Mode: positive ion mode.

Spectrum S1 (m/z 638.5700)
over 25%: [339.2900 [C21H39O3+] 603.5367 [C39H71O4+ (H2O + NH3 lost)] 620.6124]
up to 25%: [381.3832 356.3743 382.3875 638.5655 [precursor] 355.3630 593.5869 265.2594]
Call: Level 3: DG 18:1_18:1 | C39H72O5 | [M+NH4]+. RT = 12.0 min

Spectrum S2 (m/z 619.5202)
over 25%: [619.5264 [precursor] 416.3857 [C28H50NO+] 374.3391 [C25H44NO+] 332.2926 [C22H38NO+]]
up to 25%: [601.4644 381.2856 298.2760 [C18H36NO2+] 398.3819 [C28H48N+] 339.2413 [C22H31N2O+] 297.1961 [C19H25N2O+]]
Call: Ion C41H67N2O2+, likely [M+H]+ of C41H66N2O2; structure open. Likely class: Benzene and substituted derivatives. RT = 11.6 min.
Ranked candidates for C41H66N2O2 [M+H]+: 0.16 CCCCCCCCCCCCCCCC(=O)N(C(=O)Nc1c(C(C)C)cccc1C(C)C)c1c(C(C)C)cccc1C(C)C (in silico); 0.84 other

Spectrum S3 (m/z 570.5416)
over 25%: [552.5312 [C35H70NO3+ (H2O lost)] 570.5405 [precursor]]
up to 25%: [284.2962 [C18H38NO+] 266.2840 [C18H36N+] 535.4733 286.2734 534.5156 281.2523 109.1017 534.5382]
Call: Ion C35H72NO4+, likely [M+H]+ of C35H71NO4; structure open. RT = 11.0 min

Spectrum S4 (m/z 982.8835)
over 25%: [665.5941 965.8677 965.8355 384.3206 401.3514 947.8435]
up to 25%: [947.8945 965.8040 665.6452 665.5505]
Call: No confident match or formula. RT = 12.1 min

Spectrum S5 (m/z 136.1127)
over 25%: [91.0554 [C7H7+ (C2H7N lost)] 121.0878 136.1122 [precursor] 120.0809 [C8H10N+ (CH4 lost)]]
up to 25%: [79.0555 [C6H7+ (C3H7N lost)] 109.0116 77.0390 [C6H5+ (C3H9N lost)] 106.0663 [C7H8N+ (C2H6 lost)] 65.0390 [C5H5+ (C4H9N lost)] 119.0515]
Call: Composition C9H14N+; not identified further. RT = 11.9 min

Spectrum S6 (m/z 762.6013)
over 25%: [667.6104 703.6210 762.5941 [precursor] 184.0723 [C5H15NO4P+] 385.3261 745.3577]
up to 25%: [386.3364 702.6085 666.5950 [C41H81NO3P+ (CH4O5 lost)] 665.5977]
Call: Lipid: PC 34:0 (C42H84NO8P, [M+H]+). RT = 11.5 min

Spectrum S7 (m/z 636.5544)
over 25%: [601.5168 [C39H69O4+ (H2O + NH3 lost)]]
up to 25%: [339.2912 [C21H39O3+] 337.2751 [C21H37O3+] 619.4616 619.5117 95.0850 123.1186 263.2426 81.0722 619.4300]
Call: Ion C39H74NO5+, likely [M+NH4]+ of C39H70O5; structure open. Likely class: Glycerolipids. RT = 11.4 min

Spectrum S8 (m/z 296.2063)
over 25%: [73.0287 [C3H5O2+] 89.0597 [C4H9O2+] 251.1853 [C12H27O5+ (CH3NO lost)] 195.1199 45.0339 [C2H5O+] 133.0824]
up to 25%: [101.0936 57.0705 [C4H9+] 133.0882 145.1207]
Call: Ion C13H30NO6+, likely [M+NH4]+ of C13H26O6; structure open. RT = 11.1 min.
Ranked candidates for C13H26O6 [M+NH4]+: 0.22 CCCCOCCOCCOCCOCCOC=O (in silico); 0.78 other

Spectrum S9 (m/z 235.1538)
over 25%: [73.0299 [C3H5O2+ (C8H18O3 lost)] 45.0376 89.0606 [C4H9O2+ (C7H14O3 lost)]]
up to 25%: [101.0997 101.0629 57.0732 93.0693 [C7H9+ (C4H14O5 lost)] 179.1049]
Call: Ion C11H23O5+, likely [M+H]+ of C11H22O5; structure open. Likely class: Carboxylic acids and derivatives. RT = 11.1 min.
Ranked candidates for C11H22O5 [M+H]+: 0.20 2-[2-(2-butoxyethoxy)ethoxy]ethyl formate, CCCCOCCOCCOCCOC=O; 0.80 other

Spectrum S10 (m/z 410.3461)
over 25%: [393.3248 [C21H45O6+ (NH3 lost)] 89.0592]
up to 25%: [133.0900 243.2250 80.0521 239.1484 [C10H23O6+ (C11H25N lost)] 155.1834 57.0332 [C3H5O+] 45.0355 80.9510]
Call: Ion C21H48NO6+, likely [M+NH4]+ of C21H44O6; structure open. Likely class: Organooxygen compounds. RT = 11.6 min.
Ranked candidates for C21H44O6 [M+NH4]+: 0.46 2-[2-[2-[2-(2-undecoxyethoxy)ethoxy]ethoxy]ethoxy]ethanol, CCCCCCCCCCCOCCOCCOCCOCCOCCO; 0.04 CCCCCCCC(C)CCOCCOCCOCCOCCOCCO; 0.03 CC(C)CCCCCCCCOCCOCCOCCOCCOCCO; 0.47 other

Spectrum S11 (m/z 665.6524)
over 25%: [647.6432 [C42H83N2O2+ (H2O lost)] 665.6483 [precursor]]
up to 25%: [381.3806 383.3976 [C24H51N2O+] 366.3736 [C24H48NO+] 364.3578 [C24H46NO+] 384.3265 100.1119 [C6H14N+] 401.3475 648.6419]
Call: Ion C42H85N2O3+, likely [M+H]+ of C42H84N2O3; structure open. Likely class: Fatty Acyls. RT = 11.1 min.
Ranked candidates for C42H84N2O3 [M+H]+: 0.16 CCCCCCCCCCCCCCCCCC(=O)NCCCCCCNC(=O)CCCCCCCCCCC(O)CCCCCC (in silico); 0.04 CCCCCCCCCCCCCCCCCC(=O)NCCCCCCNC(=O)CC(O)CCCCCCCCCCCCCCC (in silico); 0.80 other

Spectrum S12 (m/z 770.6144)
over 25%: [752.6000 [C44H82NO8+ (H2O lost)] 590.5563 [C38H72NO3+ (C6H12O6 lost)] 262.2520 [C18H32N+] 572.5345]
up to 25%: [574.5797 574.5314 681.6382 666.6028 [C41H80NO5+ (C3H4O4 lost)] 328.3200 [C20H42NO2+] 304.2923]
Call: Ion C44H84NO9+, likely [M+H]+ of C44H83NO9; structure open. Likely class: Sphingolipids. RT = 11.5 min

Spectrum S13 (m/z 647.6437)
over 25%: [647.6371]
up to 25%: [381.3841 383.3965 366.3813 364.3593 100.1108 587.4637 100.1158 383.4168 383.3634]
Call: Not annotated. RT = 11.9 min

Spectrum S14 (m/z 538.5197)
over 25%: [264.2693 [C18H34N+] 520.5090 [C34H66NO2+ (H2O lost)]]
up to 25%: [282.2789 [C18H36NO+] 296.2609 [C18H34NO2+] 252.2688 [C17H34N+] 505.1189 502.4966 [C34H64NO+ (2 H2O lost)] 283.0477 270.2772 208.2073]
Call: Level 3: Cer 18:1;O2/16:0 | C34H67NO3 | [M+H]+. RT = 11.3 min

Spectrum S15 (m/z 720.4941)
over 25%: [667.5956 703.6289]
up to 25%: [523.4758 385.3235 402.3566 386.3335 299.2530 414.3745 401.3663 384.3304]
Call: Not annotated. RT = 10.9 min

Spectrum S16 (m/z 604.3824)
over 25%: [263.1625 [C16H23O3+] 177.1286 [C12H17O+] 207.1020 [C12H15O3+] 531.2878 475.2209]
up to 25%: [163.0792 87.0438 [C4H7O2+] 269.2531 219.1385 [C14H19O2+] 475.2509]
Call: [M+NH4]+ of C34H50O8: Cc1cc(CCC(=O)OCCOCCOCCOC(=O)CCc2cc(C)c(O)c(C(C)(C)C)c2)cc(C(C)(C)C)c1O, or an isomer much like it. Likely class: Benzene and substituted derivatives. RT = 11.0 min.
Ranked candidates for C34H50O8 [M+NH4]+: 0.38 Cc1cc(CCC(=O)OCCOCCOCCOC(=O)CCc2cc(C)c(O)c(C(C)(C)C)c2)cc(C(C)(C)C)c1O; 0.05 Cc1cc(O)c(C(C)(C)C)cc1CCC(=O)OCCOCCOCCOC(=O)CCc1cc(C(C)(C)C)c(O)cc1C; 0.57 other

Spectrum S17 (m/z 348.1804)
over 25%: [133.0654 [C9H9O+] 105.0702 [C8H9+] 107.0482 [C7H7O+] 163.0748 [C10H11O2+ (C9H15NO3 lost)] 121.0639 [C8H9O+]]
up to 25%: [91.0535 [C7H7+] 145.0640 [C10H9O+] 181.0880 147.0799 [C10H11O+] 159.0791 [C11H11O+ (C8H15NO4 lost)]]
Call: Composition C19H26NO5+; not identified further. RT = 11.0 min

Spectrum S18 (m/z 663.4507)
over 25%: [551.3253 [C34H48O4P+ (C8H16 lost)] 495.2629 [C30H40O4P+ (C12H24 lost)] 607.3873 [C38H56O4P+ (C4H8 lost)] 663.4489 [precursor] 439.2020 [C26H32O4P+]]
up to 25%: [383.1406 [C22H24O4P+] 552.3215 496.2577 327.0779 552.3527]
Call: [M+H]+ of Tris(2,4-di-tert-butylphenyl)phosphate (C42H63O4P); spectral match. CC(C)(C)c1ccc(OP(=O)(Oc2ccc(C(C)(C)C)cc2C(C)(C)C)Oc2ccc(C(C)(C)C)cc2C(C)(C)C)c(C(C)(C)C)c1. Belongs to Organic acids and derivatives > Organic phosphoric acids and derivatives. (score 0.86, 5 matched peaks). RT = 10.9 min

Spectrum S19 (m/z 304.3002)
over 25%: [304.3002 [precursor] 212.2374 [C14H30N+ (C7H8 lost)] 91.0554 [C7H7+]]
up to 25%: [58.0677 220.1703 94.0670 98.9852 121.0296 65.0384]
Call: Composition C21H38N+; not identified further. Likely class: Benzene and substituted derivatives. May be an in-source fragment. RT = 11.9 min

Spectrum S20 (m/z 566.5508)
over 25%: [310.3097 [C20H40NO+] 282.2768 [C18H36NO+] 566.5557 [precursor] 328.3106]
up to 25%: [195.0350 311.2889 395.1953 163.0770 147.0783 133.0613]
Call: Composition C36H72NO3+; not identified further. RT = 12.3 min

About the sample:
Source given for the study: unidentified soil organisms
Instrument: TripleTOF 5600
Method: positive mode, TripleTOF 5600
Material: soil
Dataset: Nitrogen deposition soil samples
